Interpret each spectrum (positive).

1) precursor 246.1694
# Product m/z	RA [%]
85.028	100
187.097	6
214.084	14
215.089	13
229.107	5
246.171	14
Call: The ion is C12H24NO4+. (p = 0.95). Retention time: 1.8 min.
Peaks: 85.028: C4H5O2+ | 246.171: precursor

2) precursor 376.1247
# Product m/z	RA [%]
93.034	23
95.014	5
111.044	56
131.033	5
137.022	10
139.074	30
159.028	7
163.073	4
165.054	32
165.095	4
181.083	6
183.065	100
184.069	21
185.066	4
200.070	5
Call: Ion C15H22NO10+, likely [M+NH4]+ of C15H18O10; structure open. (p = 0.98). Retention time: 2.0 min.
Peaks: 93.034: C6H5O+ | 111.044: C6H7O2+ | 131.033: C5H7O4+ | 137.022: C7H5O3+ | 139.074: C8H11O2+ | 159.028: C6H7O5+ | 165.054: C9H9O3+ | 183.065: C9H11O4+ | 200.070: C12H10NO2+

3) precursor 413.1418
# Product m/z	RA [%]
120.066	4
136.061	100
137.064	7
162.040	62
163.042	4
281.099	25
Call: [M+H]+ of N6-Threonylcarbamoyladenosine (C15H20N6O8); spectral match. CC(O)C(NC(=O)Nc1ncnc2c1ncn2C1OC(CO)C(O)C1O)C(=O)O. Compound class: Nucleosides, nucleotides, and analogues / Purine nucleosides. Retention time: 2.1 min.
Peaks: 120.066: C4H10NO3+ | 136.061: C5H6N5+ protonated adenine | 162.040: C6H4N5O+

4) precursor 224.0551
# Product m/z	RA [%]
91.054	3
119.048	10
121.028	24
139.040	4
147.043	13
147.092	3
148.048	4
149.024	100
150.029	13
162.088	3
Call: The ion is C10H10NO5+. Class: Carboxylic acids and derivatives. (p = 0.99). Retention time: 2.1 min.
Peaks: 119.048: C8H7O+ | 121.028: C7H5O2+ | 147.043: C9H7O2+ loss of CH3NO3 | 149.024: C8H5O3+ loss of C2H5NO2

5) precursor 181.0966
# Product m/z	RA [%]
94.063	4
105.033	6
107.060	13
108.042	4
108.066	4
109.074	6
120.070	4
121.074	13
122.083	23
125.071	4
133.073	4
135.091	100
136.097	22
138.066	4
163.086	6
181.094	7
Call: The ion is C9H13N2O2+. (p = 0.99). Retention time: 2.3 min.
Peaks: 105.033: C7H5O+ loss of C2H8N2O | 107.060: C6H7N2+ loss of C3H6O2 | 121.074: C7H9N2+ loss of C2H4O2 | 122.083: C7H10N2+• | 135.091: C8H11N2+ loss of CH2O2 | 163.086: C9H11N2O+ loss of H2O | 181.094: precursor

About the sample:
Organism: Homo sapiens
Mass spectrometer: maXis
Material: urine
Treatment: shipping simulation
Data set: Urine Storage Study 5.16.22
